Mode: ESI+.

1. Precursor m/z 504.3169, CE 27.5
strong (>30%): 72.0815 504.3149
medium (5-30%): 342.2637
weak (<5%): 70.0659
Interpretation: Not annotated.

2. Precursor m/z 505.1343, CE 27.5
strong (>30%): 69.0343 [C4H5O+] 85.0291 [C4H5O2+] 97.0289 [C5H5O2+] 99.0082 [C4H3O3+] 109.0288 [C6H5O2+] 123.0443 [C7H7O2+] 127.0392 [C6H7O3+] 147.0441 [C9H7O2+] 163.0392 [C9H7O3+] 251.0706 [C16H11O3+] 279.0652 [C17H11O4+] 297.0757 [C17H13O5+] 325.0702
medium (5-30%): 81.0342 [C5H5O+] 135.0443 [C8H7O2+] 165.0550 [C9H9O3+] 269.0810 [C16H13O4+] 343.0810 [C18H15O7+ loss of C6H10O5]
Interpretation: C24H25O12+ fits the precursor and fragments; [M+H]+ of C24H24O12. Structure not assigned.

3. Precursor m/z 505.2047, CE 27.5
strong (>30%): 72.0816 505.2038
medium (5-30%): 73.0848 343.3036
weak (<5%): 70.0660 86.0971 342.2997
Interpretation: Not annotated.

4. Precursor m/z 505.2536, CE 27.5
strong (>30%): 195.0030 [C3H9NaO6P+]
medium (5-30%): 55.0552 [C4H7+] 69.0707 [C5H9+] 83.0862 [C6H11+] 97.1018 [C7H13+] 311.2579 [C19H35O3+ loss of C3H8NaO6P] 505.2538 [C22H43NaO9P+ (precursor)]
weak (<5%): 57.0708 [C4H9+]
Interpretation: Ion C22H43NaO9P+, likely [M+Na]+ of C22H43O9P; structure open. Likely class: Glycerophospholipids.

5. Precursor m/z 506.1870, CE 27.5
strong (>30%): 70.0659 85.0291 [C4H5O2+] 86.0971 120.0811 145.0495 [C6H9O4+] 147.0441 [C9H7O2+] 165.0544 [C9H9O3+]
medium (5-30%): 69.0344 [C4H5O+] 72.0816 84.0450 84.0815 91.0547 [C7H7+] 97.0289 [C5H5O2+] 119.0492 [C8H7O+] 127.0391 [C6H7O3+] 129.1024 136.0757 163.0602 [C6H11O5+]
Interpretation: Ion formula C21H32NO13+; adduct and structure open.

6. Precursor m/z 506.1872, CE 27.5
strong (>30%): 85.0291 [C4H5O2+] 145.0497 [C6H9O4+] 147.0442 [C9H7O2+] 165.0549 [C9H9O3+]
medium (5-30%): 61.0293 [C2H5O2+] 69.0344 [C4H5O+] 70.0659 81.0342 [C5H5O+] 84.0813 86.0971 91.0548 [C7H7+] 97.0290 [C5H5O2+] 109.0289 [C6H5O2+] 119.0495 [C8H7O+] 127.0393 [C6H7O3+] 163.0601 [C6H11O5+]
weak (<5%): 57.0344 [C3H5O+]
Interpretation: Ion formula C21H32NO13+; adduct and structure open.

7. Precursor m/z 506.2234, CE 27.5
strong (>30%): 69.0343 [C4H5O+] 115.0393 [C5H7O3+] 133.0497 [C5H9O4+] 154.0625 [C8H10O3+•] 163.0754 [C10H11O2+] 195.1017 [C11H15O3+]
medium (5-30%): 57.0344 [C3H5O+] 85.0291 [C4H5O2+] 87.0447 [C4H7O2+] 97.0289 [C5H5O2+] 103.0548 [C8H7+] 107.0496 [C7H7O+] 135.0805 [C9H11O+] 150.0760 [C5H12NO4+] 207.1020 [C12H15O3+]
weak (<5%): 139.0391 [C7H7O3+]
Interpretation: Ion C22H36NO12+, likely [M+NH4]+ of C22H32O12; structure open.
Ranked candidates for C22H32O12 [M+NH4]+: C=CCc1cc(OC)c(OC2OC(COC3OCC(O)(CO)C3O)C(O)C(O)C2O)c(OC)c1 (in silico) 19%; other 81%

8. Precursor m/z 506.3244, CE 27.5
strong (>30%): 86.0971 [C5H12N+] 184.0734 [C5H15NO4P+]
medium (5-30%): 60.0817 [C3H10N+] 125.0001 [C2H6O4P+]
Interpretation: Level 3: LPC 17:2 | C25H48NO7P | [M+H]+.

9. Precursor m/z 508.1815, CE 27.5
strong (>30%): 120.0811 [C8H10N+] 166.0865 [C9H12NO2+]
medium (5-30%): 103.0548 [C8H7+]
Interpretation: Ion formula C24H30NO11+; adduct and structure open. Likely class: Carboxylic acids and derivatives.

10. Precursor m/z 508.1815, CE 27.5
strong (>30%): 147.0441 [C9H7O2+]
medium (5-30%): 84.0815 85.0290 [C4H5O2+] 91.0548 [C7H7+] 119.0495 [C8H7O+] 129.1024 165.0548 [C9H9O3+]
Interpretation: Ion formula C24H30NO11+; adduct and structure open.

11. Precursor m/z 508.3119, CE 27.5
strong (>30%): 85.0291 [C4H5O2+] 93.0704 [C7H9+] 165.0912 [C10H13O2+] 213.1485 [C12H21O3+] 293.2111
medium (5-30%): 67.0550 [C5H7+] 69.0707 [C5H9+] 79.0549 [C6H7+] 81.0705 [C6H9+] 84.0815 95.0861 [C7H11+] 107.0861 [C8H11+] 109.1018 [C8H13+] 119.0858 [C9H11+] 135.1172 [C10H15+] 195.1382 [C12H19O2+] 275.2005 [C18H27O2+] 328.2269 [C21H30NO2+ loss of C3H16O8]
Interpretation: Ion C24H46NO10+, likely [M+NH4]+ of C24H42O10; structure open.

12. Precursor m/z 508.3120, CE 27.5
strong (>30%): 67.0551 [C5H7+] 79.0549 [C6H7+] 81.0706 [C6H9+] 91.0548 [C7H7+] 93.0704 [C7H9+] 105.0704 [C8H9+] 107.0860 [C8H11+] 195.1380 [C12H19O2+] 213.1486 [C12H21O3+] 275.2009 [C18H27O2+]
medium (5-30%): 55.0551 [C4H7+] 69.0707 [C5H9+] 70.0657 95.0860 [C7H11+] 119.0859 [C9H11+] 133.1013 [C10H13+] 149.1326 [C11H17+] 159.1167 [C12H15+]
Interpretation: Ion formula C24H46NO10+; adduct and structure open.

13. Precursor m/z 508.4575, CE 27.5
strong (>30%): 57.0708 [C4H9+] 89.0604 133.0862
medium (5-30%): 71.0864 [C5H11+] 85.1019 [C6H13+] 97.1019 [C7H13+] 177.1122 239.1493 [C10H23O6+] 491.4307 [C28H59O6+ loss of NH3]
weak (<5%): 83.0864 [C6H11+]
Interpretation: Ion C28H62NO6+, likely [M+NH4]+ of C28H58O6; structure open.
Ranked candidates for C28H58O6 [M+NH4]+: 2-[2-[2-[2-(2-octadecoxyethoxy)ethoxy]ethoxy]ethoxy]ethanol, CCCCCCCCCCCCCCCCCCOCCOCCOCCOCCOCCO 49%; other 51%

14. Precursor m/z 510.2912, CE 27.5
strong (>30%): 85.0291 [C4H5O2+] 95.0861 [C7H11+] 125.1327 [C9H17+] 169.1588 [C11H21O+]
medium (5-30%): 57.0708 [C4H9+] 61.0293 [C2H5O2+] 67.0550 [C5H7+] 69.0343 [C4H5O+] 69.0707 [C5H9+] 81.0706 [C6H9+] 83.0862 [C6H11+] 97.0289 [C5H5O2+] 109.1016 [C8H13+] 127.0392 [C6H7O3+] 145.0495 [C6H9O4+] 151.1484 [C11H19+] 163.0602 [C6H11O5+]
weak (<5%): 81.0342 [C5H5O+]
Interpretation: Ion C23H44NO11+, likely [M+NH4]+ of C23H40O11; structure open.

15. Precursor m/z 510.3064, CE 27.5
strong (>30%): 348.2533 [C21H34NO3+ loss of C6H10O5] 510.3062 [C27H44NO8+ (precursor)]
medium (5-30%): 85.0291 [C4H5O2+] 122.0968 [C8H12N+] 123.0444 [C7H7O2+] 127.0994 140.1071 [C8H14NO+] 206.1903 [C14H24N+] 224.2008 [C14H26NO+] 330.2427 [C21H32NO2+ loss of C6H12O6]
weak (<5%): 69.0343 [C4H5O+] 96.0814 [C6H10N+] 112.0762 [C6H10NO+] 328.2272 [C21H30NO2+ loss of C6H14O6] 349.2574
Interpretation: Ion C27H44NO8+, likely [M+H]+ of C27H43NO8; structure open.

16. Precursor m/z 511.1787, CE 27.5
strong (>30%): 511.1787 [C22H32NaO12+ (precursor)]
medium (5-30%): 216.0759 [C11H13NaO3+•] 317.0844 [C11H18NaO9+ loss of C11H14O3]
weak (<5%): 127.0370 [C4H8NaO3+] 201.0528 [C10H10NaO3+] 215.0526 [C7H12NaO6+] 217.0848 [C11H14NaO3+] 229.0691 [C8H14NaO6+] 301.0887 475.1556
Interpretation: Ion C22H32NaO12+, likely [M+Na]+ of C22H32O12; structure open.
Ranked candidates for C22H32O12 [M+Na]+: C=CCc1cc(OC)c(OC2OC(COC3OCC(O)(CO)C3O)C(O)C(O)C2O)c(OC)c1 (in silico) 6%; CC=Cc1cc(OC)c(OC2OC(COC3OCC(O)C(O)C3O)C(O)C(O)C2O)c(OC)c1 4%; other 90%

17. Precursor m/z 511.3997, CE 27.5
strong (>30%): 95.0861 [C7H11+] 97.0654 [C6H9O+] 181.1223 [C11H17O2+] 313.2736 [C19H37O3+ loss of C11H18O3]
medium (5-30%): 55.0188 [C3H3O+] 57.0708 [C4H9+] 67.0551 [C5H7+] 71.0500 [C4H7O+] 71.0863 [C5H11+] 79.0549 [C6H7+] 81.0706 [C6H9+] 83.0862 [C6H11+] 93.0705 [C7H9+] 163.1120 [C11H15O+] 255.1590 [C14H23O4+] 256.2629 283.2627 511.3988 [C30H55O6+ (precursor)]
Interpretation: Best ion formula, uncertain: C30H55O6+.
Ranked candidates for C30H54O6 [M+H]+: ekeberin D4, CC(=CCCC=C(C)CCC(O)C1(C)CCC(C(C)(C)O)O1)CCC(O)C1(C)CCC(C(C)(C)O)O1 4%; CCCCCCCCCCC1OC1CC(=O)OCCOC(=O)CC1OC1CCCCCCCCCC 4%; CCC1OC1CCCCCCCCCC(=O)OCCOC(=O)CCCCCCCCCC1OC1CC 4%; CCCCCC1OC1CCCCCCC(=O)OCCOC(=O)CCCCCCC1OC1CCCCC 3%; other 85%

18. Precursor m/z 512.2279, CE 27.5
strong (>30%): 69.0343 [C4H5O+] 83.0498 [C5H7O+] 111.0443 [C6H7O2+] 124.0395 [C6H6NO2+] 131.0856 [C10H11+] 145.1012 [C11H13+] 173.1326 [C13H17+] 389.1955 [C22H29O6+ loss of C6H5NO2]
medium (5-30%): 81.0341 [C5H5O+] 91.0548 [C7H7+] 105.0702 [C8H9+] 117.0702 [C9H9+] 119.0857 [C9H11+] 143.0855 [C11H11+] 157.1013 [C12H13+] 171.1168 [C13H15+] 201.1273 [C14H17O+] 219.1376 [C14H19O2+]
Interpretation: Ion C28H34NO8+, likely [M+H]+ of C28H33NO8; structure open.

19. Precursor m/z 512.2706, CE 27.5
strong (>30%): 85.0290 [C4H5O2+] 99.0445 [C5H7O2+] 103.0394 [C4H7O3+] 127.0391 [C6H7O3+] 145.0495 [C6H9O4+] 163.0602 [C6H11O5+] 351.2138
medium (5-30%): 69.0343 [C4H5O+] 70.0659 81.0341 [C5H5O+] 86.0971 97.0290 [C5H5O2+] 109.0287 [C6H5O2+] 120.0812 171.1379 [C10H19O2+] 307.1015 332.2581 [C21H34NO2+ loss of CH8O10] 350.2679
Interpretation: Ion formula C22H42NO12+; adduct and structure open.

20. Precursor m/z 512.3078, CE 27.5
strong (>30%): 70.0659 [C4H8N+] 86.0970 [C5H12N+] 157.0972 [C7H13N2O2+] 185.0920 [C8H13N2O3+] 298.1759 [C14H24N3O4+] 397.2444 [C19H33N4O5+ loss of C5H9NO2]
medium (5-30%): 60.0452 [C2H6NO+] 72.0815 [C4H10N+] 116.0708 [C5H10NO2+] 127.0390 [C6H7O3+] 183.1495 [C10H19N2O+] 211.1441 [C11H19N2O2+] 280.1650 369.2491
weak (<5%): 85.0290 [C4H5O2+] 99.0445 [C5H7O2+] 103.0393 [C4H7O3+] 215.1390 [C10H19N2O3+]
Interpretation: Ion C24H42N5O7+, likely [M+H]+ of C24H41N5O7; structure open. Likely class: Polypeptides.
